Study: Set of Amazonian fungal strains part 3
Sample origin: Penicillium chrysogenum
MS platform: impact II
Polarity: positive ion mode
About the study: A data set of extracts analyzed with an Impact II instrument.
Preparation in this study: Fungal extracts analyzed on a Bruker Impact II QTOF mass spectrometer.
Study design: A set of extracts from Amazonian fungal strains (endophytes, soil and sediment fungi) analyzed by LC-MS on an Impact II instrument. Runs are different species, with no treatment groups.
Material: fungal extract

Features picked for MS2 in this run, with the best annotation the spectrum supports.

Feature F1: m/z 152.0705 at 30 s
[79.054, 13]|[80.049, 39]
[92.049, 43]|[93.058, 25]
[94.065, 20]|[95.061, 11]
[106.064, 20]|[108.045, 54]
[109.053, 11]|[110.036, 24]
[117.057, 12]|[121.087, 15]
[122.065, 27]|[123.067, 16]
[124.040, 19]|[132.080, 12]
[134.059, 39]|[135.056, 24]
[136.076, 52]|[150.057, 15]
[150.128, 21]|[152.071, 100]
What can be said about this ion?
Composition C8H10NO2+; not identified further.
Fragment ions: 79.054 = C6H7+ (C2H3NO2 lost); 80.049 = C5H6N+ (C3H4O2 lost); 92.049 = C6H6N+ (C2H4O2 lost); 93.058 = C6H7N+•; 94.065 = C6H8N+ (C2H2O2 lost); 106.064 = C7H8N+ (CH2O2 lost); 108.045 = C6H6NO+ (C2H4O lost); 109.053 = C6H7NO+•; 110.036 = C6H6O2+•; 117.057 = C8H7N+•; 123.067 = C7H9NO+•; 124.040 = C6H6NO2+ (C2H4 lost); 134.059 = C8H8NO+ (H2O lost); 152.071 = C8H10NO2+ (precursor)

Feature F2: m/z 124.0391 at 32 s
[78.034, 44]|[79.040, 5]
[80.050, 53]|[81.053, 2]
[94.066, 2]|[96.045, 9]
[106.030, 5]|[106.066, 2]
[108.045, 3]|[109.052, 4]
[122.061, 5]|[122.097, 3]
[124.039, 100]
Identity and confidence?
nicotinic acid, C6H5NO2, [M+H]+, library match (level 2). SMILES O=C(O)c1cccnc1 Ambiguous: Isonicotinic acid (O=C(O)c1ccncc1) fits too. Compound class: Pyridines and derivatives. Possibly an in-source product of F1.
Fragment ions: 78.034 = C5H4N+ (CH2O2 lost); 80.050 = C5H6N+ (CO2 lost); 96.045 = C5H6NO+ (CO lost); 106.030 = C6H4NO+ (H2O lost); 124.039 = C6H6NO2+ (precursor)

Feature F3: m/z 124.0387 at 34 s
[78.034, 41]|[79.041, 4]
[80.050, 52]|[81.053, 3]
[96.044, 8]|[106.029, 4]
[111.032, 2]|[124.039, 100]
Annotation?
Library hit: nicotinic acid; C6H5NO2; [M+H]+; O=C(O)c1cccnc1. Ambiguous: Isonicotinic acid (O=C(O)c1ccncc1) fits too. Compound class: Organoheterocyclic compounds / Pyridines and derivatives.
Fragment ions: 78.034 = C5H4N+ (CH2O2 lost); 80.050 = C5H6N+ (CO2 lost); 106.029 = C6H4NO+ (H2O lost); 124.039 = C6H6NO2+ (precursor)

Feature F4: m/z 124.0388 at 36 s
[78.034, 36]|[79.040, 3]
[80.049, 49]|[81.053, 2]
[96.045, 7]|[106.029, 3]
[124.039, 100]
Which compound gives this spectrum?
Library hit: nicotinic acid; C6H5NO2; [M+H]+; O=C(O)c1cccnc1. Alternative with the same formula: Isonicotinic acid (O=C(O)c1ccncc1). Belongs to Pyridines and derivatives.
Fragment ions: 78.034 = C5H4N+ (CH2O2 lost); 80.049 = C5H6N+ (CO2 lost); 96.045 = C5H6NO+ (CO lost); 106.029 = C6H4NO+ (H2O lost); 124.039 = C6H6NO2+ (precursor)

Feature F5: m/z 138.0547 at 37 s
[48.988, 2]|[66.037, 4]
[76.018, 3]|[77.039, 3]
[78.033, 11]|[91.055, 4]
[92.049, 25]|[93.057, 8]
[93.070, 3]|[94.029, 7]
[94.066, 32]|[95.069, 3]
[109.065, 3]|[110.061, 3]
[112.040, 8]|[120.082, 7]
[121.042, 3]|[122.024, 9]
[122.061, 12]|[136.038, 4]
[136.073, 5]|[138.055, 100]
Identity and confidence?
Composition C7H8NO2+; not identified further.
Fragment ions: 77.039 = C6H5+ (CH3NO2 lost); 78.033 = C5H4N+ (C2H4O2 lost); 92.049 = C6H6N+ (CH2O2 lost); 93.057 = C6H7N+•; 94.029 = C5H4NO+ (C2H4O lost); 94.066 = C6H8N+ (CO2 lost); 110.061 = C6H8NO+ (CO lost); 112.040 = C5H6NO2+ (C2H2 lost); 122.024 = C6H4NO2+ (CH4 lost); 138.055 = C7H8NO2+ (precursor)

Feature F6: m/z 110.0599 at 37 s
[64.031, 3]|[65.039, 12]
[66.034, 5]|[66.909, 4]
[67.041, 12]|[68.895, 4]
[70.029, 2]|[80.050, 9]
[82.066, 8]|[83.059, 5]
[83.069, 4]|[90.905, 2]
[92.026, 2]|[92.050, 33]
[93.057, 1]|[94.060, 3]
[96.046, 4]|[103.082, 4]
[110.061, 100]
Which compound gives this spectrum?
Ion C6H8NO+, likely [M+H]+ of C6H7NO; structure open.
Fragment ions: 65.039 = C5H5+ (CH3NO lost); 66.034 = C4H4N+ (C2H4O lost); 70.029 = C3H4NO+ (C3H4 lost); 80.050 = C5H6N+ (CH2O lost); 82.066 = C5H8N+ (CO lost); 92.050 = C6H6N+ (H2O lost); 110.061 = C6H8NO+ (precursor)

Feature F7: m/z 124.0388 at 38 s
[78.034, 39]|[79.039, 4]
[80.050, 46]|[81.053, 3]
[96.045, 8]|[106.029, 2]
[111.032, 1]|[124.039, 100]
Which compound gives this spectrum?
C6H5NO2, seen as [M+H]+. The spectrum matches nicotinic acid, O=C(O)c1cccnc1 (MSI level 2). Ambiguous: Isonicotinic acid (O=C(O)c1ccncc1) fits too. Belongs to Pyridines and derivatives.
Fragment ions: 78.034 = C5H4N+ (CH2O2 lost); 80.050 = C5H6N+ (CO2 lost); 96.045 = C5H6NO+ (CO lost); 106.029 = C6H4NO+ (H2O lost); 124.039 = C6H6NO2+ (precursor)

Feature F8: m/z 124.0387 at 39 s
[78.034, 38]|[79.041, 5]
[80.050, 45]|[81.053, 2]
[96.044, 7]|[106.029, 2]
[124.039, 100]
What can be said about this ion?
[M+H]+, C6H5NO2, O=C(O)c1cccnc1, nicotinic acid [level 2] Could also be Isonicotinic acid (O=C(O)c1ccncc1). Class: Organoheterocyclic compounds > Pyridines and derivatives.
Fragment ions: 78.034 = C5H4N+ (CH2O2 lost); 80.050 = C5H6N+ (CO2 lost); 106.029 = C6H4NO+ (H2O lost); 124.039 = C6H6NO2+ (precursor)
